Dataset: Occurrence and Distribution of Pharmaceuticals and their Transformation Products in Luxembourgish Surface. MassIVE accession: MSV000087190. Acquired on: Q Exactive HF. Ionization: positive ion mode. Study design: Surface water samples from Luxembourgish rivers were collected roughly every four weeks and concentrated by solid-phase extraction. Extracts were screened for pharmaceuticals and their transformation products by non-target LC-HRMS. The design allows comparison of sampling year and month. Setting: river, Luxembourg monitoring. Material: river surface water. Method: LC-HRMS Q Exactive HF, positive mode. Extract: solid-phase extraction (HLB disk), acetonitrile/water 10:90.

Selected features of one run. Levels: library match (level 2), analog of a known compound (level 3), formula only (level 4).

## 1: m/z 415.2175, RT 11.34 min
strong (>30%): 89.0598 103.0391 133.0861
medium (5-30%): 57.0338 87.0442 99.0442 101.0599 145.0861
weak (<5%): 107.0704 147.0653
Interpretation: C17H35O11+; most likely C17H34O11 as [M+H]+. No structure assigned. Likely class: Glycerolipids. (p = 0.99).
Peak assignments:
57.0338 = C3H5O+
87.0442 = C4H7O2+
89.0598 = C4H9O2+
99.0442 = C5H7O2+
101.0599 = C5H9O2+
103.0391 = C4H7O3+
133.0861 = C6H13O3+
145.0861 = C7H13O3+
147.0653 = C6H11O4+

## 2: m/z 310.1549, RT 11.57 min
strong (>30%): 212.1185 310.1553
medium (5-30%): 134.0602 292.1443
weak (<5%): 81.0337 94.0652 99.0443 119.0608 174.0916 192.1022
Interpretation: C18H20N3O2+; most likely C18H19N3O2 as [M+H]+. No structure assigned. Likely class: Benzene and substituted derivatives. (p = 0.95).
Ranked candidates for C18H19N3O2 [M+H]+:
CC(=O)CCC(=O)NC(=Nc1ccccc1)Nc1ccccc1 (in silico) (0.16)
something else (0.84)
Peak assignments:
119.0608 = C7H7N2+
134.0602 = C8H8NO+
174.0916 = C11H12NO+
192.1022 = C11H14NO2+
212.1185 = C13H14N3+ loss of C5H6O2
292.1443 = C18H18N3O+ loss of H2O
310.1553 = C18H20N3O2+ (precursor)

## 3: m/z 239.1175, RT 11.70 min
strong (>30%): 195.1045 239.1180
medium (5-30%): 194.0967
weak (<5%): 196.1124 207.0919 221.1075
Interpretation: The ion is C15H15N2O+. (p = 1.00).
Peak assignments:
194.0967 = C14H12N+ loss of CH3NO
195.1045 = C14H13N+•
239.1180 = C15H15N2O+ (precursor)

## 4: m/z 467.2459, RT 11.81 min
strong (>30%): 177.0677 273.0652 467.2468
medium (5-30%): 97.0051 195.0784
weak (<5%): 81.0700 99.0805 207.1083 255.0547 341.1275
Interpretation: C19H40NaO11+; most likely C19H40O11 as [M+Na]+. No structure assigned. Likely class: Glycerolipids. Another ion of the same compound would help confirm this. (p = 0.92)

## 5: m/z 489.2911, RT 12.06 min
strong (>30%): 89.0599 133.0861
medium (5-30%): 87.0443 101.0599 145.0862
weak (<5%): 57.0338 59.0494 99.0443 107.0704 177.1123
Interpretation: The ion is C21H45O12+. (p = 0.97).
Peak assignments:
57.0338 = C3H5O+
87.0443 = C4H7O2+
89.0599 = C4H9O2+
101.0599 = C5H9O2+
133.0861 = C6H13O3+
145.0862 = C7H13O3+
177.1123 = C8H17O4+

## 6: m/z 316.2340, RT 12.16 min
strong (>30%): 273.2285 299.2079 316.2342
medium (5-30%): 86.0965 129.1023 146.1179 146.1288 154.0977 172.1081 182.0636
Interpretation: Tentative composition C14H30N5O3+. (p = 0.88).
Peak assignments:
86.0965 = C5H12N+
129.1023 = C6H13N2O+
146.1179 = C7H16NO2+
146.1288 = C6H16N3O+
154.0977 = C7H12N3O+
172.1081 = C7H14N3O2+
273.2285 = C13H29N4O2+ loss of HNCO
299.2079 = C14H27N4O3+ loss of NH3
316.2342 = C14H30N5O3+ (precursor)

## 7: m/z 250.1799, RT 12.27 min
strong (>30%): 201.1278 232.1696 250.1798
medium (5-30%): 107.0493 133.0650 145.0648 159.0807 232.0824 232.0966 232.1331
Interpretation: C15H23NO2, [M+H]+: N,O-Didesvenlafaxine or an isomer (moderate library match). CNCC(c1ccc(O)cc1)C1(O)CCCCC1. Compound class: Organooxygen compounds.
Peak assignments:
107.0493 = C7H7O+
133.0650 = C9H9O+
201.1278 = C14H17O+ loss of CH7NO
232.1696 = C15H22NO+ loss of H2O
250.1798 = C15H24NO2+ (precursor)

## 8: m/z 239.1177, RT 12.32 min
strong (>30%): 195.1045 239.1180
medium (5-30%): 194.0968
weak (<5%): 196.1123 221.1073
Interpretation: C15H15N2O+; most likely C15H14N2O as [M+H]+. No structure assigned. (p = 0.97).
Ranked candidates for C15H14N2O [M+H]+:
O=CNN1c2ccccc2CCc2ccccc21 (in silico) (0.12)
9-ethyl-3-carbazolecarboxaldehyde oxime, CCn1c2ccccc2c2cc(C=NO)ccc21 (0.07)
something else (0.81)
Peak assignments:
194.0968 = C14H12N+ loss of CH3NO
195.1045 = C14H13N+•
239.1180 = C15H15N2O+ (precursor)

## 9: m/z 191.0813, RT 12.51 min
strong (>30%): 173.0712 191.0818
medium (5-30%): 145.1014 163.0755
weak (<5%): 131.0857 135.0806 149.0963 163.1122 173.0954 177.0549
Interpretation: The ion is C10H11N2O2+. (p = 1.00).
Peak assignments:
173.0712 = C10H9N2O+ loss of H2O
191.0818 = C10H11N2O2+ (precursor)

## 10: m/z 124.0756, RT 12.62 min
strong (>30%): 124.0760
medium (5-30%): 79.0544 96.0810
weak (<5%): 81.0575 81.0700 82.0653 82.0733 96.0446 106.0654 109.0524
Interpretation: The ion is C7H10NO+. (p = 0.99).
Peak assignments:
79.0544 = C6H7+ loss of CH3NO
81.0700 = C6H9+ loss of HNCO
82.0653 = C5H8N+ loss of C2H2O
96.0446 = C5H6NO+ loss of C2H4
96.0810 = C6H10N+ loss of CO
106.0654 = C7H8N+ loss of H2O
109.0524 = C6H7NO+•
124.0760 = C7H10NO+ (precursor)

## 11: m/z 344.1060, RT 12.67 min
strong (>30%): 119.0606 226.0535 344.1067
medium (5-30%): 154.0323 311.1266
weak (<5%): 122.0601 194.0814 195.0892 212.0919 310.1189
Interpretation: C17H18N3O3S+; most likely C17H17N3O3S as [M+H]+. No structure assigned. Likely class: Benzimidazoles. (p = 0.99).
Ranked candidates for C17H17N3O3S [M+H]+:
Cc1c(OCCC(=O)O)ccnc1CSc1nc2ccccc2[nH]1 (in silico) (0.22)
something else (0.78)
Peak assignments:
119.0606 = C7H7N2+
154.0323 = C7H8NOS+
226.0535 = C10H12NO3S+
311.1266 = C17H17N3O3+•
344.1067 = C17H18N3O3S+ (precursor)

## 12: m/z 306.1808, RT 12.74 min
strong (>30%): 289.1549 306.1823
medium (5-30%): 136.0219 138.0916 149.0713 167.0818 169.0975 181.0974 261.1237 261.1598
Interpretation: Tentative composition C16H24N3O3+. (p = 0.86).
Peak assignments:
138.0916 = C8H12NO+
149.0713 = C8H9N2O+
167.0818 = C8H11N2O2+
169.0975 = C8H13N2O2+
181.0974 = C9H13N2O2+
261.1237 = C14H17N2O3+ loss of C2H7N
261.1598 = C15H21N2O2+ loss of CH3NO
289.1549 = C16H21N2O3+ loss of NH3
306.1823 = C16H24N3O3+ (precursor)

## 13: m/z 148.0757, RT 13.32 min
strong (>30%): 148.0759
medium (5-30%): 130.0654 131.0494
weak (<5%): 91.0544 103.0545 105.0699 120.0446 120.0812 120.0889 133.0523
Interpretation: The ion is C9H10NO+. (p = 1.00).
Peak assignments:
91.0544 = C7H7+ loss of C2H3NO
103.0545 = C8H7+ loss of CH3NO
105.0699 = C8H9+ loss of HNCO
120.0446 = C7H6NO+ loss of C2H4
120.0812 = C8H10N+ loss of CO
130.0654 = C9H8N+ loss of H2O
131.0494 = C9H7O+ loss of NH3
148.0759 = C9H10NO+ (precursor)

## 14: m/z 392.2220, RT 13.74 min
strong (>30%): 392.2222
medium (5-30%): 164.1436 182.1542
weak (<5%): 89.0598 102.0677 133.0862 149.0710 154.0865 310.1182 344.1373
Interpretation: The ion is C25H30NO3+. Likely class: Benzene and substituted derivatives. (p = 1.00).
Peak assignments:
164.1436 = C11H18N+
182.1542 = C11H20NO+
392.2222 = C25H30NO3+ (precursor)

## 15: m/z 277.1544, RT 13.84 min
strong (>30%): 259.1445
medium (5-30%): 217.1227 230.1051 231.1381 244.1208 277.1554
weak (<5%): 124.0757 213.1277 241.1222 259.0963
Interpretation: C15H21N2O3+; most likely C15H20N2O3 as [M+H]+. No structure assigned. (p = 0.85).
Peak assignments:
217.1227 = C14H17O2+ loss of CH4N2O
244.1208 = C14H16N2O2+•
259.1445 = C15H19N2O2+ loss of H2O
277.1554 = C15H21N2O3+ (precursor)

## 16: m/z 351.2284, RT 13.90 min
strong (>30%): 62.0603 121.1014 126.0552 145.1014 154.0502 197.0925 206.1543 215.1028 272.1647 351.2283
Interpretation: Formula only (level 4): C19H30N2O4, [M+H]+.
Peak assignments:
62.0603 = C2H8NO+
121.1014 = C9H13+
126.0552 = C6H8NO2+
145.1014 = C11H13+
154.0502 = C7H8NO3+
197.0925 = C9H13N2O3+
206.1543 = C13H20NO+
215.1028 = C9H15N2O4+
272.1647 = C17H22NO2+ loss of C2H9NO2
351.2283 = C19H31N2O4+ (precursor)

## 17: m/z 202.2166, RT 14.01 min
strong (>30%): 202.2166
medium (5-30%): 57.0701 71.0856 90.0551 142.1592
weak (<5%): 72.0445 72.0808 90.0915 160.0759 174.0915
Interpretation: C12H28NO+; most likely C12H27NO as [M+H]+. No structure assigned. (p = 0.93).
Peak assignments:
57.0701 = C4H9+
71.0856 = C5H11+
72.0808 = C4H10N+
90.0915 = C4H12NO+
142.1592 = C9H20N+ loss of C3H8O
202.2166 = C12H28NO+ (precursor)

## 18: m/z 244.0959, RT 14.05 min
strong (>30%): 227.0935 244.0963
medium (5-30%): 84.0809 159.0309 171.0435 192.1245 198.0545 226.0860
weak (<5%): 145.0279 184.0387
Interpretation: C9H15ClN5O+; most likely C9H14ClN5O as [M+H]+. No structure assigned. (p = 0.97).
Ranked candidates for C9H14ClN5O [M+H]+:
N=c1nc(N2CCCCC2)c(Cl)c(N)n1O (in silico) (0.14)
something else (0.86)
Peak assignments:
84.0809 = C5H10N+
171.0435 = C6H8ClN4+ loss of C3H7NO
184.0387 = C6H7ClN5+ loss of C3H8O
192.1245 = C9H14N5+ loss of HClO
198.0545 = C7H9ClN5+ loss of C2H6O
226.0860 = C9H13ClN5+ loss of H2O
227.0935 = C9H14ClN5+•
244.0963 = C9H15ClN5O+ (precursor)

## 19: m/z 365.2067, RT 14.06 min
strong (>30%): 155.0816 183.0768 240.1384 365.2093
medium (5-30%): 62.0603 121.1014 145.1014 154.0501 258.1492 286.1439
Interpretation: Formula C19H28N2O5 ([M+H]+), rings plus double bonds: 7. No structure assigned.
Peak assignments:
62.0603 = C2H8NO+
121.1014 = C9H13+
145.1014 = C11H13+
154.0501 = C7H8NO3+
155.0816 = C7H11N2O2+
183.0768 = C8H11N2O3+
240.1384 = C16H18NO+
258.1492 = C16H20NO2+
286.1439 = C17H20NO3+ loss of C2H9NO2
365.2093 = C19H29N2O5+ (precursor)

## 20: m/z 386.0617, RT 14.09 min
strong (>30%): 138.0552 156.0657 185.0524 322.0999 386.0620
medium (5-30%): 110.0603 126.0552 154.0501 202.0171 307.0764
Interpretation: C15H14F2N3O5S+; most likely C15H13F2N3O5S as [M+H]+. No structure assigned. Likely class: Benzimidazoles. (p = 0.94).
Ranked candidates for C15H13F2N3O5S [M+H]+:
COc1c(CS(=O)(=O)c2nc3ccc(OC(F)F)cc3[nH]2)[nH]ccc1=O (in silico) (0.18)
something else (0.82)
Peak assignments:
110.0603 = C6H8NO+
126.0552 = C6H8NO2+
138.0552 = C7H8NO2+
185.0524 = C8H7F2N2O+
202.0171 = C7H8NO4S+
307.0764 = C14H11F2N3O3+•
322.0999 = C15H14F2N3O3+ loss of O2S
386.0620 = C15H14F2N3O5S+ (precursor)

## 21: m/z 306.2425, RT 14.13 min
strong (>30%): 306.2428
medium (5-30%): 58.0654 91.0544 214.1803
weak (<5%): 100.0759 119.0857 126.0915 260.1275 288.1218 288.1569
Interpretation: The ion is C19H32NO2+. (p = 1.00).
Peak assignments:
58.0654 = C3H8N+
91.0544 = C7H7+
100.0759 = C5H10NO+
119.0857 = C9H11+
214.1803 = C12H24NO2+ loss of C7H8
306.2428 = C19H32NO2+ (precursor)

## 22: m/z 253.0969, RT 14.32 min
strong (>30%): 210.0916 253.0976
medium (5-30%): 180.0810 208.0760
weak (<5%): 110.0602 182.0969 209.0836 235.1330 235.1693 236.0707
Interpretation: [M+H]+, C15H12N2O2, NC(=O)N1c2ccccc2C=Cc2cc(O)ccc21, 2-Hydroxycarbamazepine [level 2] The isomer 3-Hydroxycarbamazepine (NC(=O)N1c2ccccc2C=Cc2ccc(O)cc21) fits about as well. Compound class: Organoheterocyclic compounds > Benzazepines.
Peak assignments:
208.0760 = C14H10NO+ loss of CH3NO
210.0916 = C14H12NO+ loss of HNCO
236.0707 = C15H10NO2+ loss of NH3
253.0976 = C15H13N2O2+ (precursor)

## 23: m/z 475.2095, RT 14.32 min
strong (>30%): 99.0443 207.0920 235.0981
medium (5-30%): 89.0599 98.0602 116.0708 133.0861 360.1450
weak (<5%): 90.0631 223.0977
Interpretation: C25H27N6O4+; most likely C25H26N6O4 as [M+H]+. No structure assigned. (p = 0.94).
Peak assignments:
98.0602 = C5H8NO+
99.0443 = C5H7O2+
116.0708 = C5H10NO2+
207.0920 = C14H11N2+
235.0981 = C14H11N4+
360.1450 = C20H18N5O2+

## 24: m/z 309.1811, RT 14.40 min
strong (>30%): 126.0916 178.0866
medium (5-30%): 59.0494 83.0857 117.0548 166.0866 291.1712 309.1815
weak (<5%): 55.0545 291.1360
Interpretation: The ion is C16H25N2O4+. (p = 0.93).
Peak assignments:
59.0494 = C3H7O+
83.0857 = C6H11+
117.0548 = C5H9O3+
126.0916 = C7H12NO+
166.0866 = C9H12NO2+
178.0866 = C10H12NO2+
291.1712 = C16H23N2O3+ loss of H2O
309.1815 = C16H25N2O4+ (precursor)

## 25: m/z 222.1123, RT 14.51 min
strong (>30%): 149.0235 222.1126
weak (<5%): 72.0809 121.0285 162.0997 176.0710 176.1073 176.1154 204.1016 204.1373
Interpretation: The ion is C12H16NO3+. (p = 1.00).
Peak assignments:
149.0235 = C8H5O3+ loss of C4H11N
176.1073 = C11H14NO+ loss of CH2O2
204.1016 = C12H14NO2+ loss of H2O
222.1126 = C12H16NO3+ (precursor)

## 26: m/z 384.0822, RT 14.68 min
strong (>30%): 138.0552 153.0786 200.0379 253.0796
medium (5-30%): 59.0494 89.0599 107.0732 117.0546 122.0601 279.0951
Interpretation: [M+H]+ of C16H15F2N3O4S. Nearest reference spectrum Pantoprazole, COc1ccnc(CS(=O)c2nc3ccc(OC(F)F)cc3[nH]2)c1OC; the fit is partial, so an isomer is as likely. (Organoheterocyclic compounds / Benzimidazoles).
Peak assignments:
122.0601 = C7H8NO+
138.0552 = C7H8NO2+
153.0786 = C8H11NO2+•
200.0379 = C8H10NO3S+

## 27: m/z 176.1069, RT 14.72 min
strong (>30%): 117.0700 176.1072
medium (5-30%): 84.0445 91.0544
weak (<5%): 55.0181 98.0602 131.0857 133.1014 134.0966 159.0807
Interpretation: C11H14NO+; most likely C11H13NO as [M+H]+. No structure assigned. (p = 0.93).
Ranked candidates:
O=C1CCC(Cc2ccccc2)N1 as [M+H]+ (0.20)
4-amino-5-phenylpentanoic acid, NC(CCC(=O)O)Cc1ccccc1 as [M+H-H2O]+ (0.03)
something else (0.77)
Peak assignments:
55.0181 = C3H3O+
84.0445 = C4H6NO+ loss of C7H8
91.0544 = C7H7+ loss of C4H7NO
98.0602 = C5H8NO+ loss of C6H6
117.0700 = C9H9+ loss of C2H5NO
131.0857 = C10H11+ loss of CH3NO
134.0966 = C9H12N+ loss of C2H2O
159.0807 = C11H11O+ loss of NH3
176.1072 = C11H14NO+ (precursor)

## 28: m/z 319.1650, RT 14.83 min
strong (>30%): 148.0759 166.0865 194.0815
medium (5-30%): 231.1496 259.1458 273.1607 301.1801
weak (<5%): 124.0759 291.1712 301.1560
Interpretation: C17H23N2O4+; most likely C17H22N2O4 as [M+H]+. No structure assigned. (p = 0.93).
Peak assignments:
124.0759 = C7H10NO+
148.0759 = C9H10NO+
166.0865 = C9H12NO2+
194.0815 = C10H12NO3+
231.1496 = C14H19N2O+ loss of C3H4O3
273.1607 = C16H21N2O2+ loss of CH2O2
291.1712 = C16H23N2O3+ loss of CO
301.1560 = C17H21N2O3+ loss of H2O

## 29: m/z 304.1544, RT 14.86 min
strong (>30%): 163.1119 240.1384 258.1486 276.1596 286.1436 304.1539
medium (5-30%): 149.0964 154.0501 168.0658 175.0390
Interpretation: The ion is C17H22NO4+. (p = 1.00).
Peak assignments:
149.0964 = C10H13O+
154.0501 = C7H8NO3+
163.1119 = C11H15O+
168.0658 = C8H10NO3+
175.0390 = C10H7O3+
240.1384 = C16H18NO+ loss of CH2O2 + H2O
258.1486 = C16H20NO2+ loss of CH2O2
276.1596 = C16H22NO3+ loss of CO
286.1436 = C17H20NO3+ loss of H2O
304.1539 = C17H22NO4+ (precursor)

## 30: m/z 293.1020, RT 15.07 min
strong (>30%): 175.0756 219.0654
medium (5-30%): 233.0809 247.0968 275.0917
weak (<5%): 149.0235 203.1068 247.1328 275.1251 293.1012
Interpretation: The ion is C15H17O6+. (p = 1.00).
Peak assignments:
175.0756 = C11H11O2+
203.1068 = C13H15O2+ loss of C2H2O4
219.0654 = C12H11O4+ loss of C3H6O2
233.0809 = C13H13O4+ loss of C2H4O2
247.0968 = C14H15O4+ loss of CH2O2
275.0917 = C15H15O5+ loss of H2O
293.1012 = C15H17O6+ (precursor)
